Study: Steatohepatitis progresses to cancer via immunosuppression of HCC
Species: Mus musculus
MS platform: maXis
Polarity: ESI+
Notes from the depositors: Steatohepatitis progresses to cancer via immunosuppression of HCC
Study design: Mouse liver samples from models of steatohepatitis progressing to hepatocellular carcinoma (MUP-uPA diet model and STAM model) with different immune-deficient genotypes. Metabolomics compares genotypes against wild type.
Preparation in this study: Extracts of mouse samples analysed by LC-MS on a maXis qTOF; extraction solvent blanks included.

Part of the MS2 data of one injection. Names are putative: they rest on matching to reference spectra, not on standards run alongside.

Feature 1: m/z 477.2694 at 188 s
116.0713:31 <C5H10NO2+>
118.0848:3
120.0808:26 <C8H10N+>
142.1221:4 <C8H16NO+>
143.1121:4
187.1434:48 <C9H19N2O2+>
188.1491:6
215.1377:33 <C10H19N2O3+>
216.1374:5 <C14H18NO+>
217.1396:4
263.1380:100 <C14H19N2O3+>
264.1429:8
317.1844:3
362.2065:63 <C19H28N3O4+>
363.2076:10
434.1421:3
474.2498:4
475.1708:5
475.1998:6
475.2454:4
475.5777:3
477.2722:67 <C24H37N4O6+ precursor>
Result: Likely formula C24H36N4O6 ([M+H]+, ion C24H37N4O6+). Likely class: Polypeptides. (p = 0.98).
Structure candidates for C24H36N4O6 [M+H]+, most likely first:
0.11 CCC(C)C(NC(=O)C(N)C(C)O)C(=O)NC(Cc1ccccc1)C(=O)N1CCCC1C(=O)O (in silico)
0.06 CC(C)CC(NC(=O)C(N)C(C)O)C(=O)NC(Cc1ccccc1)C(=O)N1CCCC1C(=O)O (in silico)
0.83 none of these

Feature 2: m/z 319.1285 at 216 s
110.0726:14
119.0847:12 <C9H11+>
156.0773:16
162.0537:28 <C9H8NO2+>
186.0894:20
188.0732:39
200.0695:15 <C12H10NO2+>
214.0873:53 <C13H12NO2+>
215.0885:24
228.1016:15 <C14H14NO2+>
241.0930:22 <C11H15NO5+•>
255.1148:16
256.0968:56 <C15H14NO3+>
257.1116:23
270.0683:13
280.1036:17 <C13H16N2O5+•>
284.0905:38 <C16H14NO4+>
302.1029:100 <C16H16NO5+>
303.1059:25
303.1715:13
317.1451:22
319.1299:71 <C16H19N2O5+ precursor>
Result: Best ion formula, uncertain: C16H19N2O5+. (p = 0.69)

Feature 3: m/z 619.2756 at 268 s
140.0711:30 <C7H10NO2+>
148.0753:23 <C9H10NO+>
229.1309:5
287.1385:43 <C16H19N2O3+>
288.1436:14
289.1540:35 <C16H21N2O3+>
290.1619:6
333.1806:5 <C18H25N2O4+>
346.1651:5 <C19H24NO5+>
349.1624:4
394.2177:6
402.1822:6 <C24H24N3O3+>
434.2129:7 <C30H28NO2+>
435.2150:10
436.2123:5 <C26H30NO5+>
461.1972:4 <C28H29O6+>
575.2870:100 <C32H39N4O6+>
576.2870:24
577.2971:10
578.2767:5
601.2731:9
619.2720:24 <C33H39N4O8+ precursor>
Result: Likely formula C33H38N4O8 ([M+H]+, ion C33H39N4O8+). Likely class: Tetrapyrroles and derivatives. (p = 0.95).
Structure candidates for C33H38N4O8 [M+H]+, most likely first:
0.16 C=CC1=C(C)C(Cc2[nH]c(C3c4[nH]c(CC5NC(=O)C(C)=C5CCO)c(C)c4C(=O)C3C(=O)O)c(CCC(=O)O)c2C)NC1=O (in silico)
0.84 none of these

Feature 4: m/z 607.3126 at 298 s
299.1381:19 <C17H19N2O3+>
300.1428:9
301.1549:11 <C17H21N2O3+>
333.1809:17 <C18H25N2O4+>
346.1930:15
347.1889:9
348.2089:13
349.2041:7
405.2043:7 <C26H29O4+>
406.2108:13 <C24H28N3O3+>
421.2344:8
448.2239:6
464.2156:54 <C26H30N3O5+>
465.2249:37 <C28H33O6+>
466.2336:11
480.2162:6 <C31H30NO4+>
571.2950:8
589.3022:100 <C33H41N4O6+>
590.3066:35
591.3105:10
605.3762:9
607.3101:51 <C33H43N4O7+ precursor>
Result: Likely formula C33H42N4O7 ([M+H]+, ion C33H43N4O7+). Likely class: Tetrapyrroles and derivatives. (p = 0.93)

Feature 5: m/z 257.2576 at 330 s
75.0916:8 <C3H11N2+>
130.9928:6
133.0778:6
143.1006:8
157.0974:7
183.1694:6
194.0017:7
221.1612:11
223.0476:7
230.0982:8
232.9890:8
239.1564:10
239.9373:5
240.1926:7
240.2313:100 <C15H30NO+>
241.2348:14
242.2376:10
243.0957:5
257.2569:45 <C15H33N2O+ precursor>
Result: Likely formula C15H32N2O ([M+H]+, ion C15H33N2O+). (p = 0.91).
Structure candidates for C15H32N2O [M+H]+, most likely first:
0.44 N-(3-aminopropyl)dodecanamide, CCCCCCCCCCCC(=O)NCCCN
0.56 none of these

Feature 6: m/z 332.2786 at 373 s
81.0706:16 <C6H9+>
83.0847:8 <C6H11+>
91.0548:6 <C7H7+>
95.0855:19 <C7H11+>
109.1011:22 <C8H13+>
121.0998:9
123.1165:21 <C9H15+>
133.1020:9 <C10H13+>
137.1315:11 <C10H17+>
147.1174:9 <C11H15+>
149.1319:7 <C11H17+>
155.1063:19 <C9H15O2+>
159.1364:13
173.1163:23 <C9H17O3+>
177.1633:7 <C13H21+>
179.1455:9
243.2100:13 <C18H27+>
261.2190:20 <C18H29O+>
279.2307:100 <C18H31O2+>
280.2354:33
297.2415:71 <C18H33O3+>
298.2443:8
Result: Likely formula C18H34O4 ([M+NH4]+, ion C18H38NO4+). (p = 0.95)

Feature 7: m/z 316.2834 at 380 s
81.0694:1 <C6H9+>
83.0857:1 <C6H11+>
90.0544:1 <C3H8NO2+>
109.1027:1
116.0749:1
121.1002:3 <C9H13+>
124.1107:1 <C8H14N+>
134.0448:1
135.1181:1
149.1321:1 <C11H17+>
248.1509:1
250.2553:1
261.2190:1
262.2548:1
279.2325:5
280.2638:10 <C18H34NO+>
281.2650:1
298.2739:11 <C18H36NO2+>
299.1476:1
299.2769:3
307.1927:1
316.2840:100 <C18H38NO3+ precursor>
Result: Ion formula C18H38NO3+; adduct and structure open. (p = 0.96)

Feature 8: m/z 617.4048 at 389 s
109.0992:24
135.0793:15 <C9H11O+>
135.1143:17
147.1160:22 <C11H15+>
159.0288:40 <C6H7O5+>
161.1312:38 <C12H17+>
163.1487:17 <C12H19+>
175.1500:32
177.1643:31 <C13H21+>
189.1667:16
203.1788:24 <C15H23+>
229.1880:28
247.1995:18
379.2141:15
423.3657:79
424.3661:35
437.1835:18
441.3699:64 <C30H49O2+>
442.3772:28 <C30H50O2+•>
581.3821:39 <C36H53O6+>
599.3932:100 <C36H55O7+>
600.3900:22
Result: Ion formula C36H57O8+; adduct and structure open. (p = 0.97)

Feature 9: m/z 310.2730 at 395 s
81.0707:17 <C6H9+>
83.0860:4 <C6H11+>
86.0610:12 <C4H8NO+>
91.0572:4
95.0855:7 <C7H11+>
110.0615:4
112.0776:5
123.1161:13 <C9H15+>
145.1001:5 <C11H13+>
147.1171:8 <C11H15+>
163.1468:5 <C12H19+>
179.1781:20 <C13H23+>
219.2130:5
231.2099:5 <C17H27+>
257.2223:9
262.2519:4 <C18H32N+>
274.2520:9 <C19H32N+>
275.2339:14
292.2620:100 <C19H34NO+>
293.2098:4
293.2649:26
310.2728:56 <C19H36NO2+ precursor>
Result: Ion formula C19H36NO2+; adduct and structure open. (p = 1.00)

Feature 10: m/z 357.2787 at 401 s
83.0860:5 <C6H11+>
95.0863:8 <C7H11+>
119.0853:4 <C9H11+>
135.1154:4
145.0994:5
147.1186:7
149.1313:11 <C11H17+>
151.1119:5 <C10H15O+>
159.1145:7
161.1306:5
175.1489:6 <C13H19+>
181.1209:8 <C11H17O2+>
199.1488:6 <C15H19+>
201.1621:7 <C15H21+>
203.1778:6 <C15H23+>
207.1336:7
215.1791:6 <C16H23+>
221.1432:5
243.2152:4
275.1989:10 <C18H27O2+>
339.2677:5 <C24H35O+>
357.2782:100 <C24H37O2+ precursor>
Result: Level 4: C24H37O2+.

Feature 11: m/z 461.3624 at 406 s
105.0689:19 <C8H9+>
121.1019:19 <C9H13+>
145.1006:32 <C11H13+>
147.1184:21
161.1339:23
175.1456:23
177.1638:40 <C13H21+>
189.1627:21 <C14H21+>
201.1620:36 <C15H21+>
203.1796:17 <C15H23+>
207.1726:17 <C14H23O+>
213.1650:20
231.1725:23 <C16H23O+>
367.3000:56 <C26H39O+>
368.3019:20
407.3324:52 <C29H43O+>
425.3383:99 <C29H45O2+>
426.3488:20 <C29H46O2+•>
443.3509:100 <C29H47O3+>
444.3598:29 <C29H48O3+•>
449.2678:20
459.3493:16
Result: Ion formula C29H49O4+; adduct and structure open. (p = 1.00)

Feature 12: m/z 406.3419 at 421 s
121.0595:1
122.0834:1
124.0395:1
126.0536:1
127.1118:1
183.1017:1
306.3220:1
331.3093:1
333.3271:33 <C22H41N2+>
334.3302:5
343.3136:2
345.3242:2 <C23H41N2+>
346.3301:1
360.3376:19 <C23H42N3+>
361.3381:2
362.3527:6 <C23H44N3+>
363.3509:2
371.2939:1
379.9337:1
389.3112:1
404.2718:1
406.3426:100 <C24H44N3O2+ precursor>
Result: Likely formula C24H43N3O2 ([M+H]+, ion C24H44N3O2+). Likely class: Carboxylic acids and derivatives. (p = 0.95)

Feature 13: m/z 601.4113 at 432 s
133.0990:8
147.1162:8 <C11H15+>
149.1325:10 <C11H17+>
161.1348:9
163.1470:11 <C12H19+>
175.1473:6 <C13H19+>
177.1634:13 <C13H21+>
187.1472:10 <C14H19+>
189.1628:35 <C14H21+>
191.1799:37 <C14H23+>
192.1806:7
201.1624:15 <C15H21+>
203.1788:100 <C15H23+>
204.1821:20
338.2768:7
393.2266:12 <C22H33O6+>
393.3518:18 <C29H45+>
394.3587:9
411.2340:6 <C22H35O7+>
583.3969:21 <C36H55O6+>
584.4094:8
601.4089:79 <C36H57O7+ precursor>
Result: Ion formula C36H57O7+; adduct and structure open. Likely class: Prenol lipids. (p = 0.98)

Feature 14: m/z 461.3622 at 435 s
121.1013:13 <C9H13+>
133.1028:9
135.1177:10 <C10H15+>
147.1177:18 <C11H15+>
159.1146:13
161.1329:15 <C12H17+>
173.1322:13 <C13H17+>
175.1481:23 <C13H19+>
177.1633:33 <C13H21+>
189.1631:23 <C14H21+>
201.1628:9 <C15H21+>
203.1787:13 <C15H23+>
217.1567:10
231.1751:20 <C16H23O+>
367.2995:41 <C26H39O+>
368.2960:12
407.3300:41 <C29H43O+>
408.3317:13
425.3417:63 <C29H45O2+>
426.3422:18
443.3527:100 <C29H47O3+>
444.3580:25
Result: Ion formula C29H49O4+; adduct and structure open. (p = 1.00)

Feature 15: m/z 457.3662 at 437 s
95.0859:10 <C7H11+>
109.1004:10 <C8H13+>
121.1014:16 <C9H13+>
133.1020:13 <C10H13+>
135.1166:18 <C10H15+>
147.1162:11 <C11H15+>
149.1321:15 <C11H17+>
161.1317:14 <C12H17+>
173.1318:12 <C13H17+>
175.1489:13 <C13H19+>
177.1646:14 <C13H21+>
189.1641:14 <C14H21+>
201.1612:11
203.1800:11 <C15H23+>
219.1730:12 <C15H23O+>
245.1913:11
263.2002:10
421.3474:20 <C30H45O+>
425.3441:16
439.3581:30 <C30H47O2+>
443.3528:17
457.3672:100 <C30H49O3+ precursor>
Result: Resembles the [M+H]+ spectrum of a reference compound (C=C(C)C1CCC2(C(=O)O)CCC3(C)C(CCC4C5(C)CCC(=O)C(C)(C)C5C(O)CC43C)C12, m/z 471.3469); the precursor differs by +H2 -O. So [M+H]+ of C30H48O3. The scaffold is a hypothesis.

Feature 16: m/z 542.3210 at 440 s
86.0966:10 <C5H12N+>
104.1065:49 <C5H14NO+>
124.9983:5
130.0840:3
146.9830:3
184.0721:94
185.0756:6
304.1381:3
337.2714:8
361.2741:4 <C23H37O3+>
365.3053:5 <C23H41O3+>
483.2450:38 <C23H41NaO7P+>
484.2474:9
485.2413:4
495.5737:3
526.3257:6
533.3190:4
539.3163:9
539.4119:5
539.8173:10
540.3240:7
542.3208:100 <C26H50NNaO7P+ precursor>
Result: Ion formula C26H50NNaO7P+; adduct and structure open. Likely class: Glycerophospholipids. (p = 0.97)

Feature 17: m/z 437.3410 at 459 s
95.0906:5
109.1017:6 <C8H13+>
119.0814:4
121.0988:4
137.1285:3
147.1162:4 <C11H15+>
149.1307:7
159.1179:8
161.1326:5 <C12H17+>
163.1462:6
175.1490:9 <C13H19+>
189.1646:12 <C14H21+>
201.1625:7 <C15H21+>
203.1795:11 <C15H23+>
215.1802:12 <C16H23+>
216.1825:4
217.1974:5
259.1681:4 <C17H23O2+>
327.2292:6 <C22H31O2+>
381.2829:5
391.3356:10 <C29H43+>
437.3406:100 <C30H45O2+ precursor>
Result: Ion formula C30H45O2+; adduct and structure open. Likely class: Prenol lipids. (p = 1.00)

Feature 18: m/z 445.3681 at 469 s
119.0867:9
133.1018:10 <C10H13+>
149.1339:10
159.1152:9
161.1311:11 <C12H17+>
173.1324:10 <C13H17+>
175.1487:13 <C13H19+>
177.1640:10 <C13H21+>
189.1620:12
193.1590:15 <C13H21O+>
201.1650:15
203.1793:16 <C15H23+>
215.1792:13 <C16H23+>
219.1737:31 <C15H23O+>
233.1903:27 <C16H25O+>
391.3341:9 <C29H43+>
409.3447:41 <C29H45O+>
410.3473:18
427.3564:100 <C29H47O2+>
428.3686:15
443.3517:21
445.3690:28 <C29H49O3+ precursor>
Result: Ion formula C29H49O3+; adduct and structure open. (p = 1.00)

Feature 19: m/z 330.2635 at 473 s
76.0403:62 <C2H6NO2+>
77.0439:3
81.0718:3
83.0863:5 <C6H11+>
95.0862:6 <C7H11+>
97.1006:7 <C7H13+>
121.1013:7 <C9H13+>
135.1147:11
137.1324:4 <C10H17+>
219.1917:3
219.2124:6
237.2201:14 <C16H29O+>
238.2182:5
284.2913:4
288.1295:3
289.1633:3
294.2328:3
310.3123:9
312.2548:100 <C18H34NO3+>
313.2595:17
328.3288:4
330.2654:75 <C18H36NO4+ precursor>
Result: Level 3: C18H35NO4 | [M+H]+ | 3-hydroxyhexadecanoyl glycine or isomer | CCCCCCCCCCCCCC(O)CC(=O)NCC(=O)O Branching and double-bond position are not determined by this spectrum. Belongs to Organic acids and derivatives > Carboxylic acids and derivatives.

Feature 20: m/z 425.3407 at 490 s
85.0289:19 <C4H5O2+>
95.0864:13 <C7H11+>
121.1013:22 <C9H13+>
145.0999:29 <C11H13+>
159.1145:13
161.1324:23 <C12H17+>
175.1477:14 <C13H19+>
177.1636:21 <C13H21+>
187.1460:30
193.1595:21 <C13H21O+>
201.1653:15
203.1791:22 <C15H23+>
205.1576:100 <C14H21O+>
206.1576:17
217.1593:21 <C15H21O+>
219.1741:13 <C15H23O+>
229.1925:13
231.1697:13
245.1914:16
407.3305:70 <C29H43O+>
408.3343:32
425.3400:80
Result: Ion formula C29H45O2+; adduct and structure open. Likely class: Prenol lipids. (p = 1.00)

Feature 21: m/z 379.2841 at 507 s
95.0869:5
97.1002:5 <C7H13+>
107.0885:3
109.0998:4
112.0874:5
123.0438:100 <C7H7O2+>
124.0479:11
137.0584:12 <C8H9O2+>
163.0768:6
186.0491:3
203.0223:3
235.1720:5
333.2759:13 <C22H37O2+>
352.8940:3
361.2731:77 <C23H37O3+>
362.2747:27
363.2684:7
368.1438:3
377.1955:7
377.2675:5
377.3439:4
379.2812:40 <C23H39O4+ precursor>
Result: Likely formula C23H38O4 ([M+H]+, ion C23H39O4+). (p = 0.95).
Structure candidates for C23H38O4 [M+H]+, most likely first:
0.10 17-(3,5-dihydroxyphenyl)heptadecanoic acid, O=C(O)CCCCCCCCCCCCCCCCc1cc(O)cc(O)c1 (in silico)
0.90 none of these

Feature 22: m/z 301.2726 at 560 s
81.0710:13
85.1003:13 <C6H13+>
95.0857:13 <C7H11+>
97.0658:11
99.1156:11 <C7H15+>
101.0965:11 <C6H13O+>
109.1030:17
115.0762:18 <C6H11O2+>
121.1017:15 <C9H13+>
135.1121:16
149.1259:14
153.1294:12
163.1505:12
171.1361:18
185.1604:11
199.1676:17 <C12H23O2+>
219.2101:29 <C16H27+>
220.2121:18
237.2197:53 <C16H29O+>
238.2242:22
255.2323:100 <C16H31O2+>
301.2713:11 <C18H37O3+ precursor>
Result: Likely formula C18H36O3 ([M+H]+, ion C18H37O3+). Likely class: Fatty Acyls. (p = 0.93).
Structure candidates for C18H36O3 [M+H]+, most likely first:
0.06 ethyl 10-hydroxyhexadecanoate, CCCCCCC(O)CCCCCCCCC(=O)OCC
0.05 ethyl 11-hydroxyhexadecanoate, CCCCCC(O)CCCCCCCCCC(=O)OCC
0.04 ethyl 16-hydroxyhexadecanoate, CCOC(=O)CCCCCCCCCCCCCCCO
0.85 none of these

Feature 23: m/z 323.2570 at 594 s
93.0709:8 <C7H9+>
97.1019:10 <C7H13+>
107.0893:6
125.0977:8
133.1011:18 <C10H13+>
151.1100:10
153.1233:6
161.1347:13
199.1500:7
200.1310:7
217.1455:8
231.2141:7
242.1961:10
245.2287:8
263.2332:15
277.2151:100 <C18H29O2+>
278.2209:13
281.2469:12 <C18H33O2+>
300.1914:6
321.2441:6
321.2907:22
323.2541:40 <C20H35O3+ precursor>
Result: Ion formula C20H35O3+; adduct and structure open. (p = 0.95)

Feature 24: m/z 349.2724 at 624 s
79.0568:4
83.0854:7 <C6H11+>
99.0796:7 <C6H11O+>
107.0455:4
111.0947:7
123.0801:32 <C8H11O+>
123.1187:5
124.0835:11
135.0785:7
140.9959:5
152.1165:5
153.1331:5
175.1404:6
179.1427:58 <C12H19O+>
180.1398:5
265.1414:6
265.9545:5
293.1336:5
293.2134:18
295.2226:5
347.2543:17
349.2725:100 <C22H37O3+ precursor>
Result: Ion formula C22H37O3+; adduct and structure open. (p = 0.90).
Structure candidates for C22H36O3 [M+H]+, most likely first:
0.15 12,15-Epoxy-13,14-dimethyleicosa-10,12,14-trienoic acid, CCCCCc1oc(C=CCCCCCCCCC(=O)O)c(C)c1C
0.07 CCCC=Cc1oc(CCCCCCCCCCC(=O)O)c(C)c1C
0.78 none of these

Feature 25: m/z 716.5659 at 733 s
95.0856:8 <C7H11+>
117.0875:6
121.1029:4
149.0935:4
184.0742:8 <C12H10NO+>
264.2692:19 <C18H34N+>
272.2577:15 <C16H34NO2+>
282.2769:19 <C18H36NO+>
283.2868:5
518.4952:6 <C34H64NO2+>
536.5032:84 <C34H66NO3+>
537.4657:8 <C37H61O2+>
537.5116:23
538.5145:13 <C34H68NO3+>
554.4001:5
554.5147:100 <C34H68NO4+>
555.5108:46 <C38H67O2+>
556.5236:11 <C38H68O2+•>
557.5261:9 <C38H69O2+>
713.5438:5
714.5011:7
716.5682:6 <C40H78NO9+ precursor>
Result: [M+H-H2O]+ of HexCer 34:0;O4, C40H79NO10. (p = 0.93)
